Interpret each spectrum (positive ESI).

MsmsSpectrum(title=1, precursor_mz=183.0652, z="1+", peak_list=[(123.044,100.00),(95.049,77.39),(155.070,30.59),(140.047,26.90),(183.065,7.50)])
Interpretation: [M+H]+ of Syringaldehyde (C9H10O4); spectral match. O(C)c1cc(C=O)cc(OC)c1O. RT 497 s.
Fragment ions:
  95.049: C6H7O+ (loss of C3H4O3)
  123.044: C7H7O2+ (loss of C2H4O2)
  140.047: C7H8O3+•
  155.070: C8H11O3+ (loss of CO)
  183.065: precursor

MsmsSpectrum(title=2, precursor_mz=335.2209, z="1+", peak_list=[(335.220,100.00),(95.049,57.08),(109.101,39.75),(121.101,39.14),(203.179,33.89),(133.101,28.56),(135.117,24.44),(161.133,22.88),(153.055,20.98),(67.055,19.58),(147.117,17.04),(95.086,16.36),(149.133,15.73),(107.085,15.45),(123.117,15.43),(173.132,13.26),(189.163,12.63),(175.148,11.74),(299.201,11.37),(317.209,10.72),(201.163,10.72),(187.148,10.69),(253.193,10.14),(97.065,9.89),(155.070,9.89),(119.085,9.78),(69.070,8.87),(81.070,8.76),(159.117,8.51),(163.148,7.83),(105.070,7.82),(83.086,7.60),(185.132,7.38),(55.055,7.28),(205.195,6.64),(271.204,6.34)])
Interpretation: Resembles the [M+H]+ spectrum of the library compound (CC1=CCC(C(C)(C)O)CCC(C)=CCCC(C(=O)O)=CCC1, m/z 321.2424); the precursor differs by +O -H2. Likely C20H30O4, observed as [M+H]+. Treat the relationship as a lead only. RT 509 s.
Fragment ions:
  67.055: C5H7+
  69.070: C5H9+
  81.070: C6H9+
  83.086: C6H11+
  95.049: C6H7O+
  95.086: C7H11+
  97.065: C6H9O+
  105.070: C8H9+
  107.085: C8H11+
  109.101: C8H13+
  119.085: C9H11+
  121.101: C9H13+
  123.117: C9H15+
  133.101: C10H13+
  135.117: C10H15+
  147.117: C11H15+
  149.133: C11H17+
  153.055: C8H9O3+
  159.117: C12H15+
  161.133: C12H17+
  163.148: C12H19+
  173.132: C13H17+
  175.148: C13H19+
  187.148: C14H19+
  189.163: C14H21+
  201.163: C15H21+
  271.204: C19H27O+ (loss of CH2O2 + H2O)
  299.201: C20H27O2+ (loss of 2 H2O)
  335.220: precursor

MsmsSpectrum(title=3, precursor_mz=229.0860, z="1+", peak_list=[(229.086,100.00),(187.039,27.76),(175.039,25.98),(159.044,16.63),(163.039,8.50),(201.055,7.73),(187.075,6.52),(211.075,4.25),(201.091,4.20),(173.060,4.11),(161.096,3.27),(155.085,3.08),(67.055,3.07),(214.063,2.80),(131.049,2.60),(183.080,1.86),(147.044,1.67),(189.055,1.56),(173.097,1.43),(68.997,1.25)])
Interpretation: The ion is C14H13O3+. Likely class: Coumarins and derivatives. RT 500 s.
Fragment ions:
  67.055: C5H7+
  68.997: C3HO2+
  131.049: C9H7O+ (loss of C5H6O2)
  147.044: C9H7O2+ (loss of C5H6O)
  155.085: C12H11+ (loss of C2H2O3)
  159.044: C10H7O2+ (loss of C4H6O)
  163.039: C9H7O3+ (loss of C5H6)
  173.060: C11H9O2+ (loss of C3H4O)
  173.097: C12H13O+ (loss of C2O2)
  175.039: C10H7O3+ (loss of C4H6)
  183.080: C13H11O+ (loss of CH2O2)
  187.039: C11H7O3+ (loss of C3H6)
  187.075: C12H11O2+ (loss of C2H2O)
  189.055: C11H9O3+ (loss of C3H4)
  201.055: C12H9O3+ (loss of C2H4)
  201.091: C13H13O2+ (loss of CO)
  211.075: C14H11O2+ (loss of H2O)
  214.063: C13H10O3+•
  229.086: precursor

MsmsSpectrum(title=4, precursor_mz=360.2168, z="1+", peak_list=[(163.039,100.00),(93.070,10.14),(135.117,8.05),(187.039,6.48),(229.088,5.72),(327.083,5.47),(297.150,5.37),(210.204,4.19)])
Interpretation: The ion is C21H30NO4+. RT 500 s.
Fragment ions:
  93.070: C7H9+
  135.117: C10H15+
  163.039: C9H7O3+
  187.039: C11H7O3+

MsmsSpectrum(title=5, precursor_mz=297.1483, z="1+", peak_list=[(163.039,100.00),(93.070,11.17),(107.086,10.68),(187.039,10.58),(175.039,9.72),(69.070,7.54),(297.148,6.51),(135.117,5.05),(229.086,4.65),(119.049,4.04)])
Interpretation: The ion is C19H21O3+. Likely class: Prenol lipids. RT 495 s.
Structure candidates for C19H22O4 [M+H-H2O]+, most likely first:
  Anisocoumarin h, CC(C)=CC(O)CC(C)=CCOc1ccc2ccc(=O)oc2c1 (25%)
  7-(4-hydroxy-3,7-dimethylocta-2,6-dienoxy)chromen-2-one, CC(C)=CCC(O)C(C)=CCOc1ccc2ccc(=O)oc2c1 (19%)
  CC(C)=CCCC(=CCOc1ccc2ccc(=O)oc2c1)CO (in silico) (9%)
  C=C(C)C(O)CCC(C)=CCOc1ccc2ccc(=O)oc2c1 (4%)
  CC(=CCOc1ccc2ccc(=O)oc2c1)CC=CC(C)(C)O (4%)
  other (39%)
Fragment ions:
  69.070: C5H9+
  93.070: C7H9+
  107.086: C8H11+
  119.049: C8H7O+
  135.117: C10H15+
  163.039: C9H7O3+
  175.039: C10H7O3+
  187.039: C11H7O3+
  229.086: C14H13O3+ (loss of C5H8)
  297.148: precursor

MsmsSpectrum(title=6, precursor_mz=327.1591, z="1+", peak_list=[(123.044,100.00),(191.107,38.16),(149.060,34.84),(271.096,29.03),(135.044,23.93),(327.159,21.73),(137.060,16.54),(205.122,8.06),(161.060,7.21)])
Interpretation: Formula C20H22O4, ion [M+H]+. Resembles Preglabridin (CC(C)=CCc1c(O)ccc2c1OCC(c1ccc(O)cc1O)C2) but not peak for peak; possibly an isomer. RT 492 s.
Fragment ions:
  123.044: C7H7O2+
  135.044: C8H7O2+
  137.060: C8H9O2+
  149.060: C9H9O2+
  161.060: C10H9O2+
  191.107: C12H15O2+
  271.096: C16H15O4+ (loss of C4H8)
  327.159: precursor

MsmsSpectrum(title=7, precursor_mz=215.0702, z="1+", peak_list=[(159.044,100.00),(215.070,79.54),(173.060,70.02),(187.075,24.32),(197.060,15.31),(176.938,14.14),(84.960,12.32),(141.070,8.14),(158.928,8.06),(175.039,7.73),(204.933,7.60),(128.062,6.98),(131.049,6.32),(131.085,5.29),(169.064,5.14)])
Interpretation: The ion is C13H11O3+. RT 498 s.
Fragment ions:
  131.049: C9H7O+ (loss of C4H4O2)
  131.085: C10H11+ (loss of C3O3)
  141.070: C11H9+ (loss of C2H2O3)
  159.044: C10H7O2+ (loss of C3H4O)
  169.064: C12H9O+ (loss of CH2O2)
  173.060: C11H9O2+ (loss of C2H2O)
  175.039: C10H7O3+ (loss of C3H4)
  187.075: C12H11O2+ (loss of CO)
  197.060: C13H9O2+ (loss of H2O)
  215.070: precursor

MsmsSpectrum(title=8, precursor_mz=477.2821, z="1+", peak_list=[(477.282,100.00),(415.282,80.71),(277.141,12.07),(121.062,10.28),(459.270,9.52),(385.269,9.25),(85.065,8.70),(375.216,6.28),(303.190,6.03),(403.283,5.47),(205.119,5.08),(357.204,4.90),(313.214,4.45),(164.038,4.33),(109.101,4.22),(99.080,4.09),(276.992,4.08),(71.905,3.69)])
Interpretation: C25H42NaO7+; most likely C25H42O7 as [M+Na]+. No structure assigned. RT 510 s.
Structure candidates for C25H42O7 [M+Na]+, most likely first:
  CC=C(C)C(O)C(C)C=C(C)C(O)C(C)C=C(C)C(O)C(C)C=C(C)C(O)C(O)C(=O)O (31%)
  GEX1Q4, COC(C(C)O)C(C)C1OC1(C)CC(C)C=CC=C(CO)C1OC(CC(=O)O)CCC1C (5%)
  GEX1Q1, COC(C(C)O)C(C)C1OC1(C)CC(C)C=CC=C(C)C1OC(CC(=O)O)CC(O)C1C (4%)
  other (60%)
Fragment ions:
  85.065: C5H9O+
  99.080: C6H11O+
  109.101: C8H13+
  121.062: C6H10NaO+
  205.119: C11H18NaO2+
  277.141: C14H22NaO4+
  313.214: C19H30NaO2+
  357.204: C20H30NaO4+
  375.216: C22H31O5+
  403.283: C25H39O4+ (loss of H3NaO3)
  415.282: C24H40NaO4+ (loss of CH2O3)
  477.282: precursor

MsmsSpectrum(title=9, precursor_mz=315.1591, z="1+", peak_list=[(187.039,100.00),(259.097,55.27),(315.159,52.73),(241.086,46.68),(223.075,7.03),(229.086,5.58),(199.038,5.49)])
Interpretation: [M+H]+ of 2-(2-hydroxypropan-2-yl)-9-(3-methylbut-2-enyl)-2,3-dihydrofuro[3,2-g]chromen-7-one (C19H22O4); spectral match. CC(C)=CCc1c2c(cc3ccc(=O)oc13)CC(C(C)(C)O)O2. RT 504 s.
Fragment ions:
  187.039: C11H7O3+
  229.086: C14H13O3+ (loss of C5H10O)
  241.086: C15H13O3+ (loss of C4H10O)
  259.097: C15H15O4+ (loss of C4H8)
  315.159: precursor

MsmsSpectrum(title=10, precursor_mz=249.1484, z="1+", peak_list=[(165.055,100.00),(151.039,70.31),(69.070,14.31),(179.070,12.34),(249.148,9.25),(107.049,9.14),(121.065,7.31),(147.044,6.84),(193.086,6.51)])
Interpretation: The ion is C15H21O3+. RT 490 s.
Fragment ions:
  69.070: C5H9+
  107.049: C7H7O+
  121.065: C8H9O+
  147.044: C9H7O2+
  151.039: C8H7O3+ (loss of C7H14)
  165.055: C9H9O3+ (loss of C6H12)
  179.070: C10H11O3+ (loss of C5H10)
  193.086: C11H13O3+ (loss of C4H8)
  249.148: precursor

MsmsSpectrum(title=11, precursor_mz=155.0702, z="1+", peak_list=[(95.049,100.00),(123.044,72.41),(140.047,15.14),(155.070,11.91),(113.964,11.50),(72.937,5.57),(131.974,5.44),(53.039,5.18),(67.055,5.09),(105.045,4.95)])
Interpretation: The ion is C8H11O3+. May be an in-source fragment. RT 498 s.
Fragment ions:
  53.039: C4H5+
  67.055: C5H7+ (loss of C3H4O3)
  95.049: C6H7O+ (loss of C2H4O2)
  123.044: C7H7O2+ (loss of CH4O)
  140.047: C7H8O3+•
  155.070: precursor

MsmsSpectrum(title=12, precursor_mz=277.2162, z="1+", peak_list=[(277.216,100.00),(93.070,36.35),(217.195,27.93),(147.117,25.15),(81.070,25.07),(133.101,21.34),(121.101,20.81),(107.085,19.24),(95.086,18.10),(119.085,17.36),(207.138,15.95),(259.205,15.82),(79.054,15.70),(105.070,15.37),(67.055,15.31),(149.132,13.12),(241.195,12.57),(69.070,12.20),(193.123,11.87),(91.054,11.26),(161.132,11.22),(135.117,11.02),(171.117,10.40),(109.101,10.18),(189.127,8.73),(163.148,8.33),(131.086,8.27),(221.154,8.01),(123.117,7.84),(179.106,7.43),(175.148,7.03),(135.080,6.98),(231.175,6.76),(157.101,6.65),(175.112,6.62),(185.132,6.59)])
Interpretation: The ion is C18H29O2+. Likely class: Fatty Acyls. RT 493 s.
Fragment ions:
  67.055: C5H7+
  69.070: C5H9+
  79.054: C6H7+
  81.070: C6H9+
  91.054: C7H7+
  93.070: C7H9+
  95.086: C7H11+
  105.070: C8H9+
  107.085: C8H11+
  109.101: C8H13+
  119.085: C9H11+
  121.101: C9H13+
  123.117: C9H15+
  131.086: C10H11+
  133.101: C10H13+
  135.080: C9H11O+
  135.117: C10H15+
  147.117: C11H15+
  149.132: C11H17+
  161.132: C12H17+
  163.148: C12H19+
  175.112: C12H15O+
  175.148: C13H19+
  179.106: C11H15O2+ (loss of C7H14)
  189.127: C13H17O+ (loss of C5H12O)
  193.123: C12H17O2+ (loss of C6H12)
  207.138: C13H19O2+ (loss of C5H10)
  217.195: C16H25+ (loss of C2H4O2)
  221.154: C14H21O2+ (loss of C4H8)
  231.175: C16H23O+ (loss of C2H6O)
  241.195: C18H25+ (loss of 2 H2O)
  259.205: C18H27O+ (loss of H2O)
  277.216: precursor

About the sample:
Instrument: Q Exactive
Sample metadata: material: NIH natural products library pooled plates 8, 10, 18, 20, 28; method: ddMS2 without in-source fragmentation; run type: standard
Study: IIN - Benchmarking dataset - NIH Natural Products - Dilutions and in-source fragmentation experiments
MassIVE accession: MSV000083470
